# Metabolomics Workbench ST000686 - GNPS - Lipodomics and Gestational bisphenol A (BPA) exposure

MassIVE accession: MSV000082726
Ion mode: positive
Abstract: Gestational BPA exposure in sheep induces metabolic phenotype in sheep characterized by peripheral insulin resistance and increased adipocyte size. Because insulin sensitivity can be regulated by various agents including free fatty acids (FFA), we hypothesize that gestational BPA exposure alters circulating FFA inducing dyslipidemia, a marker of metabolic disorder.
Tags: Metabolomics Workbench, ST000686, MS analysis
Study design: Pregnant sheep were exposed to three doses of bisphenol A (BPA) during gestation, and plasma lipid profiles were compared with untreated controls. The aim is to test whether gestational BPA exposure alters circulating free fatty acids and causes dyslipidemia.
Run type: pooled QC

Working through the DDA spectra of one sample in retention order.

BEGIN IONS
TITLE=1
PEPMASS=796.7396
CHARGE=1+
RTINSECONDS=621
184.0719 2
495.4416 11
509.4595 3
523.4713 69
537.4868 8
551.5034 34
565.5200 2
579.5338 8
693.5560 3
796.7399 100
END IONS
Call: [M+NH4]+ of TG 46:0, C49H94O6 (rule-based lipid annotation).
Annotated peaks: 796.7399 C49H98NO6+ (precursor) | 579.5338 C37H71O4+ | 551.5034 C35H67O4+ | 537.4868 C34H65O4+ | 523.4713 C33H63O4+ | 495.4416 C31H59O4+

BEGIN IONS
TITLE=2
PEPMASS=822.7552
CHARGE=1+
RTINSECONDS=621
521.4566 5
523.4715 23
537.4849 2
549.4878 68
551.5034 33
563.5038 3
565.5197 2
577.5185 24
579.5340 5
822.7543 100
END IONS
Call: [M+NH4]+ of TG 48:1, C51H96O6 (rule-based lipid annotation). Only the total of carbons and double bonds is known.
Annotated peaks: 822.7543 C51H100NO6+ (precursor) | 579.5340 C37H71O4+ | 577.5185 C37H69O4+ | 563.5038 C36H67O4+ | 551.5034 C35H67O4+ | 549.4878 C35H65O4+ | 523.4715 C33H63O4+ | 521.4566 C33H61O4+

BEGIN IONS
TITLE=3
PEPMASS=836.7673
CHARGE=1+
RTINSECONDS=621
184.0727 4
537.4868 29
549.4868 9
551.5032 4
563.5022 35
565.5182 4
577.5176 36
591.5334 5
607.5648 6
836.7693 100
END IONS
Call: triacylglycerol; TG 49:1; C52H98O6; [M+NH4]+. Sum composition; the individual chains are not resolved.
Annotated peaks: 836.7693 C52H102NO6+ (precursor) | 607.5648 C39H75O4+ | 591.5334 C38H71O4+ | 577.5176 C37H69O4+ | 565.5182 C36H69O4+ | 563.5022 C36H67O4+ | 551.5032 C35H67O4+ | 549.4868 C35H65O4+ | 537.4868 C34H65O4+

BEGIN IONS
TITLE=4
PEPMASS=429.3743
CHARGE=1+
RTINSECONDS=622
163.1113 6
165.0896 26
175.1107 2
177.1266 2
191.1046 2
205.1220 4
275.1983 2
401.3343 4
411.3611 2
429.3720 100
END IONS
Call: The ion is C29H49O2+. Class: Prenol lipids.
Candidates for C29H48O2 [M+H]+, with the chance of each: Cc1c(C)c2c(c(C)c1O)CCC(C)(C=CCC(C)CCCC(C)CCCC(C)C)O2 (26%) | other (74%)
Annotated peaks: 429.3720 C29H49O2+ (precursor) | 411.3611 C29H47O+ (loss of H2O) | 275.1983 C18H27O2+ | 205.1220 C13H17O2+ | 177.1266 C12H17O+ | 175.1107 C12H15O+ | 165.0896 C10H13O2+ | 163.1113 C11H15O+

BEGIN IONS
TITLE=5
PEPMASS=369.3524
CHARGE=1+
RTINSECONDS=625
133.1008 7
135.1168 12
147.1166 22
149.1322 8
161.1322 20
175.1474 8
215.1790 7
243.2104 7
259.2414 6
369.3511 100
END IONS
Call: The ion is C27H45+. Class: Steroids and steroid derivatives.
Annotated peaks: 369.3511 C27H45+ (precursor) | 259.2414 C19H31+ | 243.2104 C18H27+ | 215.1790 C16H23+ | 175.1474 C13H19+ | 161.1322 C12H17+ | 149.1322 C11H17+ | 147.1166 C11H15+ | 135.1168 C10H15+ | 133.1008 C10H13+

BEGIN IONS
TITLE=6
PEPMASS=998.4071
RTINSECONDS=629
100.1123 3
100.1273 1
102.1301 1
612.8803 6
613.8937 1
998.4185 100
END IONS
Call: Unknown.

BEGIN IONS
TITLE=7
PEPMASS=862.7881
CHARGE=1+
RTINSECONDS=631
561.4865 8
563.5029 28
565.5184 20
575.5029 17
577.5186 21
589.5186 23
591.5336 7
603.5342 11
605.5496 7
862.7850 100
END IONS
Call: [M+NH4]+ of TG 51:2, C54H100O6 (rule-based lipid annotation). Only the total of carbons and double bonds is known.
Annotated peaks: 862.7850 C54H104NO6+ (precursor) | 605.5496 C39H73O4+ | 603.5342 C39H71O4+ | 591.5336 C38H71O4+ | 589.5186 C38H69O4+ | 577.5186 C37H69O4+ | 575.5029 C37H67O4+ | 565.5184 C36H69O4+ | 563.5029 C36H67O4+ | 561.4865 C36H65O4+

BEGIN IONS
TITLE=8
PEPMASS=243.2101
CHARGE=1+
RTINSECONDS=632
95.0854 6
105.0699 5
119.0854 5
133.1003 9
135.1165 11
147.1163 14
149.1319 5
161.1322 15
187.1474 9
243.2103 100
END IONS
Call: The ion is C18H27+.
Annotated peaks: 243.2103 C18H27+ (precursor) | 187.1474 C14H19+ (loss of C4H8) | 161.1322 C12H17+ (loss of C6H10) | 149.1319 C11H17+ (loss of C7H10) | 147.1163 C11H15+ (loss of C7H12) | 135.1165 C10H15+ | 133.1003 C10H13+ | 119.0854 C9H11+ | 105.0699 C8H9+ | 95.0854 C7H11+
